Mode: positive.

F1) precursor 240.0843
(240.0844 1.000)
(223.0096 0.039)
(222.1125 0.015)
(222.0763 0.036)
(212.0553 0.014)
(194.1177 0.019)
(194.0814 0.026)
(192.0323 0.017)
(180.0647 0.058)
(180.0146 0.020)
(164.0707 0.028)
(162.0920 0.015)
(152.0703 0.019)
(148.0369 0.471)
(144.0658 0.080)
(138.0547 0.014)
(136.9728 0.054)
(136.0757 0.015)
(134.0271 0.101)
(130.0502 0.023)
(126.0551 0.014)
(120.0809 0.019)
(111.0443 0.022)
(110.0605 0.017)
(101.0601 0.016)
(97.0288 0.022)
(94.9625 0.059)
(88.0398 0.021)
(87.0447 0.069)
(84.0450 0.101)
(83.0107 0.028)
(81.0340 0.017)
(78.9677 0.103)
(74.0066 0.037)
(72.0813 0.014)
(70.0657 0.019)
Composition C9H15NNaO5+; not identified further. This ion alone may not settle the call. Estimated probability 0.97. Retention time: 283 s.
Peak formulas, by exact mass: m/z 70.0657 C4H8N+ | m/z 83.0107 C2H4NaO2+ | m/z 84.0450 C4H6NO+ | m/z 87.0447 C4H7O2+ | m/z 88.0398 C3H6NO2+ | m/z 97.0288 C5H5O2+ | m/z 111.0443 C6H7O2+ | m/z 130.0502 C5H8NO3+ | m/z 144.0658 C6H10NO3+ loss of C3H5NaO2 | m/z 148.0369 C6H7NNaO2+ loss of C3H8O3 | m/z 164.0707 C9H10NO2+ loss of H5NaO3 | m/z 240.0844 C9H15NNaO5+ precursor

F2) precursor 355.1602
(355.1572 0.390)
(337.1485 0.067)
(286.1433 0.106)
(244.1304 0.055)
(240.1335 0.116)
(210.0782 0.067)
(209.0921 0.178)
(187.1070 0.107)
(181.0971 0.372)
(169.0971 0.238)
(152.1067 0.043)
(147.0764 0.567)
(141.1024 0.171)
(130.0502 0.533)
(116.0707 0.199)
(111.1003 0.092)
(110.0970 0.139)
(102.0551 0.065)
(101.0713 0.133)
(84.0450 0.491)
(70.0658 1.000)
Likely formula C15H22N4O6 ([M+H]+, ion C15H23N4O6+). Estimated probability 0.91. Retention time: 286 s.
Peak formulas, by exact mass: m/z 70.0658 C4H8N+ | m/z 84.0450 C4H6NO+ | m/z 101.0713 C4H9N2O+ | m/z 102.0551 C4H8NO2+ | m/z 110.0970 C7H12N+ | m/z 116.0707 C5H10NO2+ | m/z 130.0502 C5H8NO3+ | m/z 141.1024 C7H13N2O+ | m/z 147.0764 C5H11N2O3+ | m/z 152.1067 C9H14NO+ | m/z 169.0971 C8H13N2O2+ | m/z 181.0971 C9H13N2O2+ | m/z 209.0921 C10H13N2O3+ | m/z 244.1304 C10H18N3O4+
Ranked candidates: 0.19 Glu-Pro-Gln, NC(=O)CCC(NC(=O)C1CCCN1C(=O)C(N)CCC(=O)O)C(=O)O as [M+H-H2O]+ | 0.15 NC(=O)CCC(NC(=O)C1CCCN1C(=O)C1CCC(=O)N1)C(=O)O as [M+H]+ (in silico) | 0.66 not listed

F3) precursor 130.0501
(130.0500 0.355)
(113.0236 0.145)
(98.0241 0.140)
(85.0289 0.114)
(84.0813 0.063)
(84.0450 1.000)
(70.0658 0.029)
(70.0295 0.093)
Composition C5H8NO3+; not identified further. Class: Carboxylic acids and derivatives. Estimated probability 0.98. Retention time: 294 s.
Peak formulas, by exact mass: m/z 70.0295 C3H4NO+ loss of C2H4O2 | m/z 84.0450 C4H6NO+ loss of CH2O2 | m/z 85.0289 C4H5O2+ loss of CH3NO | m/z 98.0241 C4H4NO2+ loss of CH4O | m/z 113.0236 C5H5O3+ loss of NH3 | m/z 130.0500 C5H8NO3+ precursor

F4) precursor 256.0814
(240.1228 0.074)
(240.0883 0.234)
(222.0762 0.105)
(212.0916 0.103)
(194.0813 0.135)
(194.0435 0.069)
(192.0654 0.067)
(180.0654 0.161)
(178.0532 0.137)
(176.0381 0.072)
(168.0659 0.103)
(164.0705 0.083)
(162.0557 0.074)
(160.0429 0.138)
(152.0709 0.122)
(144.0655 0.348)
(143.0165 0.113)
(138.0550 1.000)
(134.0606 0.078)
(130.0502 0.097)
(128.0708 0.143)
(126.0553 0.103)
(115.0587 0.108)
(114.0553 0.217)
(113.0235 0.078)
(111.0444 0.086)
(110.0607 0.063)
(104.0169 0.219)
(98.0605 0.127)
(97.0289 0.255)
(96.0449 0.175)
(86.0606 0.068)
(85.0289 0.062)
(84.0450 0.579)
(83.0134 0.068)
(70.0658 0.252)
Composition C11H14NO6+; not identified further. Estimated probability 0.99. Retention time: 320 s.
Peak formulas, by exact mass: m/z 70.0658 C4H8N+ | m/z 83.0134 C4H3O2+ | m/z 84.0450 C4H6NO+ | m/z 85.0289 C4H5O2+ | m/z 86.0606 C4H8NO+ | m/z 96.0449 C5H6NO+ | m/z 97.0289 C5H5O2+ | m/z 98.0605 C5H8NO+ | m/z 110.0607 C6H8NO+ | m/z 111.0444 C6H7O2+ | m/z 113.0235 C5H5O3+ | m/z 114.0553 C5H8NO2+ | m/z 126.0553 C6H8NO2+ | m/z 128.0708 C6H10NO2+ | m/z 130.0502 C5H8NO3+ | m/z 134.0606 C8H8NO+ | m/z 138.0550 C7H8NO2+ | m/z 144.0655 C6H10NO3+ | m/z 152.0709 C8H10NO2+ | m/z 162.0557 C9H8NO2+ loss of C2H6O4 | m/z 164.0705 C9H10NO2+ loss of C2H4O4 | m/z 168.0659 C8H10NO3+ loss of C3H4O3 | m/z 180.0654 C9H10NO3+ loss of C2H4O3 | m/z 192.0654 C10H10NO3+ loss of CH2O2 + H2O | m/z 194.0813 C10H12NO3+ loss of CH2O3 | m/z 212.0916 C10H14NO4+ loss of CO2

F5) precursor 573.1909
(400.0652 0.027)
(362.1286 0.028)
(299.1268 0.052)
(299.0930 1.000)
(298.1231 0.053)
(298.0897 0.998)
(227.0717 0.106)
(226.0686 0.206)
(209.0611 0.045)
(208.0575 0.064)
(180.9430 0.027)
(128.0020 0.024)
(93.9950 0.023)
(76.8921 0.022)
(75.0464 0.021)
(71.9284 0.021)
Unassigned. Retention time: 326 s.

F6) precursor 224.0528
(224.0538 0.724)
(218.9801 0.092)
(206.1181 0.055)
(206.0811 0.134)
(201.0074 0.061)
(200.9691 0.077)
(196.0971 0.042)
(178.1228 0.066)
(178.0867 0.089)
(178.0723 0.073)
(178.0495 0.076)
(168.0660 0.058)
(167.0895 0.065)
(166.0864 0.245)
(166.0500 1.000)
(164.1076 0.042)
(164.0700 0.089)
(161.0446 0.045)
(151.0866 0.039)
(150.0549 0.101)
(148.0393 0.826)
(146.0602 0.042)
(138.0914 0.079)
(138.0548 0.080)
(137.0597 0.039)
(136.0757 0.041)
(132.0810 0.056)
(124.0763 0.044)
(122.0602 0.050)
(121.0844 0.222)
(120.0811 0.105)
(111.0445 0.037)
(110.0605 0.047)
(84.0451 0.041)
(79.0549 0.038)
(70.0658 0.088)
Composition C8H11NNaO5+; not identified further. This ion alone may not settle the call. Estimated probability 0.93. Retention time: 339 s.
Peak formulas, by exact mass: m/z 70.0658 C4H8N+ | m/z 84.0451 C4H6NO+ | m/z 110.0605 C6H8NO+ | m/z 122.0602 C7H8NO+ | m/z 138.0548 C7H8NO2+ loss of CH3NaO3 | m/z 148.0393 C8H6NO2+ loss of H5NaO3 | m/z 150.0549 C8H8NO2+ loss of H3NaO3 | m/z 161.0446 C6H9O5+ loss of C2H2NNa | m/z 166.0500 C8H8NO3+ loss of H3NaO2 | m/z 224.0538 C8H11NNaO5+ precursor

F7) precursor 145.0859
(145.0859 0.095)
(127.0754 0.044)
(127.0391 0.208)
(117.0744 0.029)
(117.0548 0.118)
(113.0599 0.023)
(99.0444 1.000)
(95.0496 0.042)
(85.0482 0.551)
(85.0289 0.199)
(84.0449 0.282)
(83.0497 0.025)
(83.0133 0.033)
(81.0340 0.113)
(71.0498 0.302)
Likely formula C7H12O3 ([M+H]+, ion C7H13O3+). Estimated probability 0.98. Retention time: 344 s.
Peak formulas, by exact mass: m/z 71.0498 C4H7O+ loss of C3H6O2 | m/z 81.0340 C5H5O+ loss of C2H8O2 | m/z 85.0289 C4H5O2+ loss of C3H8O | m/z 95.0496 C6H7O+ loss of CH6O2 | m/z 99.0444 C5H7O2+ loss of C2H6O | m/z 117.0548 C5H9O3+ loss of C2H4 | m/z 127.0754 C7H11O2+ loss of H2O | m/z 145.0859 C7H13O3+ precursor
Ranked candidates for C7H12O3 [M+H]+: 0.26 Ethyl levulinate, CCOC(=O)CCC(C)=O | 0.74 not listed

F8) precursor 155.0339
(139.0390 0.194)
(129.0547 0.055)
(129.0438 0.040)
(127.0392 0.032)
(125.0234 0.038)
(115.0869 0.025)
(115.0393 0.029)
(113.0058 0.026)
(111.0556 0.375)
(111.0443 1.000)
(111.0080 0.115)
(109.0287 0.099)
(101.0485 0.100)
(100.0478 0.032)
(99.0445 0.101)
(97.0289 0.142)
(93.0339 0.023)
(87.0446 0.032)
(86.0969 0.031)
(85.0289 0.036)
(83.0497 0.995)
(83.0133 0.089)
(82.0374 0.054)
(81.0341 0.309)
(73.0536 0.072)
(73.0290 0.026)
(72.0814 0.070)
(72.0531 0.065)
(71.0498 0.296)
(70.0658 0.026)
Composition C7H7O4+; not identified further. Estimated probability 0.99. Retention time: 347 s.
Peak formulas, by exact mass: m/z 71.0498 C4H7O+ loss of C3O3 | m/z 81.0341 C5H5O+ loss of C2H2O3 | m/z 83.0133 C4H3O2+ loss of C3H4O2 | m/z 83.0497 C5H7O+ loss of C2O3 | m/z 97.0289 C5H5O2+ loss of C2H2O2 | m/z 99.0445 C5H7O2+ loss of C2O2 | m/z 109.0287 C6H5O2+ loss of CH2O2 | m/z 111.0080 C5H3O3+ loss of C2H4O | m/z 111.0443 C6H7O2+ loss of CO2

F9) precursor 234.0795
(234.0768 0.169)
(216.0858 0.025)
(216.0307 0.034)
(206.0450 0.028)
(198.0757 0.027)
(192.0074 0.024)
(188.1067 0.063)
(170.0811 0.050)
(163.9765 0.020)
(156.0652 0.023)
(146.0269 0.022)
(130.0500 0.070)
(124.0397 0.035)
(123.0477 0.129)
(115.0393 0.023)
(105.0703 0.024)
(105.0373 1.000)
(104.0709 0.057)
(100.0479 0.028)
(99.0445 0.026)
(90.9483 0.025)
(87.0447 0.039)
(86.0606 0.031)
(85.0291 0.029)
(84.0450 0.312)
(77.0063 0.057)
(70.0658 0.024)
Tentative composition C9H16NO4S+. Estimated probability 0.61. Retention time: 355 s.
Peak formulas, by exact mass: m/z 77.0063 C2H5OS+ | m/z 84.0450 C4H6NO+ | m/z 104.0709 C4H10NO2+ | m/z 105.0373 C4H9OS+ | m/z 123.0477 C4H11O2S+ | m/z 130.0500 C5H8NO3+ | m/z 170.0811 C8H12NO3+ loss of CH4OS

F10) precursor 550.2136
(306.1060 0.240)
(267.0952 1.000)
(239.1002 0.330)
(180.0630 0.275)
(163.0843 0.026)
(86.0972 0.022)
Unknown. Retention time: 358 s.

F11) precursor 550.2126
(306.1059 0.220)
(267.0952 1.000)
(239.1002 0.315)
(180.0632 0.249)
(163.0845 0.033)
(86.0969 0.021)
Unknown. Retention time: 359 s.

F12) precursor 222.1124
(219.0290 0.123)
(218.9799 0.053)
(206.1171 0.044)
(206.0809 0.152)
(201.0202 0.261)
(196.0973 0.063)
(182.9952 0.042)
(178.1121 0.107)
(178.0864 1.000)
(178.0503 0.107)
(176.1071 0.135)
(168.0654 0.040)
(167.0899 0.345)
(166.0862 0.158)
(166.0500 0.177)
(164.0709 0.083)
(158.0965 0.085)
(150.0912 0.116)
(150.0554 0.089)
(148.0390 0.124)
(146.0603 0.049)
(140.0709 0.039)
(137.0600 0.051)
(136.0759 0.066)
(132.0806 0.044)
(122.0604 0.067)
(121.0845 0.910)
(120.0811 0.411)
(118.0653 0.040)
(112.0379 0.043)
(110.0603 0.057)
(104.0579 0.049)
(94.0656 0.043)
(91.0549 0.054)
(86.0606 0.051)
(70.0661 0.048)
Likely formula C12H15NO3 ([M+H]+, ion C12H16NO3+). Estimated probability 0.93. Retention time: 364 s.
Peak formulas, by exact mass: m/z 70.0661 C4H8N+ | m/z 86.0606 C4H8NO+ | m/z 91.0549 C7H7+ | m/z 94.0656 C6H8N+ | m/z 110.0603 C6H8NO+ | m/z 118.0653 C8H8N+ | m/z 120.0811 C8H10N+ | m/z 122.0604 C7H8NO+ | m/z 132.0806 C9H10N+ loss of C3H6O3 | m/z 136.0759 C8H10NO+ loss of C4H6O2 | m/z 137.0600 C8H9O2+ loss of C4H7NO | m/z 146.0603 C9H8NO+ loss of C3H8O2 | m/z 148.0390 C8H6NO2+ loss of C4H10O | m/z 150.0554 C8H8NO2+ loss of C4H8O | m/z 150.0912 C9H12NO+ loss of C3H4O2 | m/z 158.0965 C11H12N+ loss of CH2O2 + H2O | m/z 164.0709 C9H10NO2+ loss of C3H6O | m/z 166.0500 C8H8NO3+ loss of C4H8 | m/z 166.0862 C9H12NO2+ loss of C3H4O | m/z 176.1071 C11H14NO+ loss of CH2O2 | m/z 178.0503 C9H8NO3+ loss of C3H8 | m/z 178.0864 C10H12NO2+ loss of C2H4O | m/z 196.0973 C10H14NO3+ loss of C2H2 | m/z 206.0809 C11H12NO3+ loss of CH4

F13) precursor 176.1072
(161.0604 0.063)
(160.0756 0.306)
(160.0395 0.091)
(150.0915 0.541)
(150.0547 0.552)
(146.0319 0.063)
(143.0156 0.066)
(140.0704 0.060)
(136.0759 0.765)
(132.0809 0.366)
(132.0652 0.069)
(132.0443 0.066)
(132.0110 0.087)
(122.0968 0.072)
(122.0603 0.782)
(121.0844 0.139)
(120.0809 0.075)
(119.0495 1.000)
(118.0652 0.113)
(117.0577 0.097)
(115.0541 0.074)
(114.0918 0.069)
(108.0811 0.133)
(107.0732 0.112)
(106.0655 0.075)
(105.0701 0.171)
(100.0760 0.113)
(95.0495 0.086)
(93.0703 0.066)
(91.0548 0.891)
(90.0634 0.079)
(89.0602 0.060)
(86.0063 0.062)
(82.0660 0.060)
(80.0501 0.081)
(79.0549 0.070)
Composition C11H14NO+; not identified further. Estimated probability 1.00. Retention time: 365 s.
Peak formulas, by exact mass: m/z 79.0549 C6H7+ loss of C5H7NO | m/z 80.0501 C5H6N+ loss of C6H8O | m/z 82.0660 C5H8N+ loss of C6H6O | m/z 91.0548 C7H7+ loss of C4H7NO | m/z 93.0703 C7H9+ loss of C4H5NO | m/z 95.0495 C6H7O+ loss of C5H7N | m/z 100.0760 C5H10NO+ loss of C6H4 | m/z 105.0701 C8H9+ loss of C3H5NO | m/z 106.0655 C7H8N+ loss of C4H6O | m/z 107.0732 C7H9N+• | m/z 108.0811 C7H10N+ loss of C4H4O | m/z 115.0541 C9H7+ loss of C2H7NO | m/z 118.0652 C8H8N+ loss of C3H6O | m/z 119.0495 C8H7O+ loss of C3H7N | m/z 120.0809 C8H10N+ loss of C3H4O | m/z 122.0603 C7H8NO+ loss of C4H6 | m/z 122.0968 C8H12N+ loss of C3H2O | m/z 132.0443 C8H6NO+ loss of C3H8 | m/z 132.0809 C9H10N+ loss of C2H4O | m/z 136.0759 C8H10NO+ loss of C3H4 | m/z 150.0915 C9H12NO+ loss of C2H2 | m/z 160.0756 C10H10NO+ loss of CH4
Ranked candidates for C11H15NO2 [M+H-H2O]+: 0.30 3,4-Methylenedioxy-N-methylamphetamine (MDMA), CNC(C)Cc1ccc2c(c1)OCO2 | 0.09 CC(=O)CC(C)Nc1ccc(O)cc1 | 0.61 not listed

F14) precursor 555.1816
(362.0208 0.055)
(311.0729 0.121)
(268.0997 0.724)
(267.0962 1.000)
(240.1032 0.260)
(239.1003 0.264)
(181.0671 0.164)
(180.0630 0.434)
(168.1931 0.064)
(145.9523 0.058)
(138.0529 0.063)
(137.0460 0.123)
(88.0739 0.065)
Not annotated. Retention time: 367 s.

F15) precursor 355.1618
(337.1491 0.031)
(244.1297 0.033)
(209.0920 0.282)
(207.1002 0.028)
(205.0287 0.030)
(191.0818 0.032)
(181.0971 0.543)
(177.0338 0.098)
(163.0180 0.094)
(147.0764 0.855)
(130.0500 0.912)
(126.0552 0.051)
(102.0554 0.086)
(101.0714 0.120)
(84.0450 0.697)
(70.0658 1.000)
Likely formula C15H22N4O6 ([M+H]+, ion C15H23N4O6+). Estimated probability 0.94. Retention time: 387 s.
Peak formulas, by exact mass: m/z 70.0658 C4H8N+ | m/z 84.0450 C4H6NO+ | m/z 101.0714 C4H9N2O+ | m/z 102.0554 C4H8NO2+ | m/z 126.0552 C6H8NO2+ | m/z 130.0500 C5H8NO3+ | m/z 147.0764 C5H11N2O3+ | m/z 181.0971 C9H13N2O2+ | m/z 209.0920 C10H13N2O3+
Ranked candidates: 0.19 Glu-Pro-Gln, NC(=O)CCC(NC(=O)C1CCCN1C(=O)C(N)CCC(=O)O)C(=O)O as [M+H-H2O]+ | 0.15 NC(=O)CCC(NC(=O)C1CCCN1C(=O)C1CCC(=O)N1)C(=O)O as [M+H]+ (in silico) | 0.66 not listed

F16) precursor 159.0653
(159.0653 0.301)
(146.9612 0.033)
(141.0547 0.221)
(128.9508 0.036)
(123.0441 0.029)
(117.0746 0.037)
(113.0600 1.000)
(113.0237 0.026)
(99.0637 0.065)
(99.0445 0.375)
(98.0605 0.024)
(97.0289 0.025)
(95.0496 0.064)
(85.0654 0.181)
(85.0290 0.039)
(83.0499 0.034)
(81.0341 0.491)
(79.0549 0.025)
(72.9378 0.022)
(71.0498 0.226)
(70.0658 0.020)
Likely formula C7H10O4 ([M+H]+, ion C7H11O4+). Estimated probability 0.94. Retention time: 391 s.
Peak formulas, by exact mass: m/z 71.0498 C4H7O+ loss of C3H4O3 | m/z 81.0341 C5H5O+ loss of C2H6O3 | m/z 85.0654 C5H9O+ loss of C2H2O3 | m/z 95.0496 C6H7O+ loss of CH2O2 + H2O | m/z 99.0445 C5H7O2+ loss of C2H4O2 | m/z 113.0600 C6H9O2+ loss of CH2O2 | m/z 141.0547 C7H9O3+ loss of H2O | m/z 159.0653 C7H11O4+ precursor
Ranked candidates for C7H10O4 [M+H]+: 0.22 3-hydroxy-4-methoxy-2-methyl-2,3-dihydropyran-6-one, COC1=CC(=O)OC(C)C1O | 0.05 COC1=CC(=O)C(O)CC1O (in silico) | 0.73 not listed

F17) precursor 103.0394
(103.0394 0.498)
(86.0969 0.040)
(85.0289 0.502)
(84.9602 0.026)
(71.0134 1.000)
Likely formula C4H6O3 ([M+H]+, ion C4H7O3+). Estimated probability 0.90. Retention time: 392 s.
Peak formulas, by exact mass: m/z 71.0134 C3H3O2+ loss of CH4O | m/z 85.0289 C4H5O2+ loss of H2O | m/z 103.0394 C4H7O3+ precursor
Ranked candidates for C4H6O3 [M+H]+: 0.10 Methyl 3-oxopropanoate, COC(=O)CC=O | 0.03 Acetoacetic acid, CC(=O)CC(=O)O | 0.87 not listed

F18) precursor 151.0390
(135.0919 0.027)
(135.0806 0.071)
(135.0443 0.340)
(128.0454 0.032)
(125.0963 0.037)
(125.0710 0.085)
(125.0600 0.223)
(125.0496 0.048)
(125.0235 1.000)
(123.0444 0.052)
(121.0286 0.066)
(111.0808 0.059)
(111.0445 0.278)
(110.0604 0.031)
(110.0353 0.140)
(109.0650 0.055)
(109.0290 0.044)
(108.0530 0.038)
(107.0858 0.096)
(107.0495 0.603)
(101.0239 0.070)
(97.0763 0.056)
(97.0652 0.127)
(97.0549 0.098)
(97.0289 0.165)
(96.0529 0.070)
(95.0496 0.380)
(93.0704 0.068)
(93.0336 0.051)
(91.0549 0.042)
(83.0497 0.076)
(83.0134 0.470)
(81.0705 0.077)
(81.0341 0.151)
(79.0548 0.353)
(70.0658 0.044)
Composition C8H7O3+; not identified further. Estimated probability 1.00. Retention time: 393 s.
Peak formulas, by exact mass: m/z 79.0548 C6H7+ loss of C2O3 | m/z 81.0341 C5H5O+ loss of C3H2O2 | m/z 83.0134 C4H3O2+ loss of C4H4O | m/z 93.0336 C6H5O+ loss of C2H2O2 | m/z 95.0496 C6H7O+ loss of C2O2 | m/z 97.0289 C5H5O2+ loss of C3H2O | m/z 101.0239 C4H5O3+ loss of C4H2 | m/z 107.0495 C7H7O+ loss of CO2 | m/z 109.0290 C6H5O2+ loss of C2H2O | m/z 121.0286 C7H5O2+ loss of CH2O | m/z 123.0444 C7H7O2+ loss of CO | m/z 125.0235 C6H5O3+ loss of C2H2

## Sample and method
Source given for the study: Streptomyces
Mass spectrometer: Q Exactive
Sample metadata: genotype: wild type; extract: methanol
Study: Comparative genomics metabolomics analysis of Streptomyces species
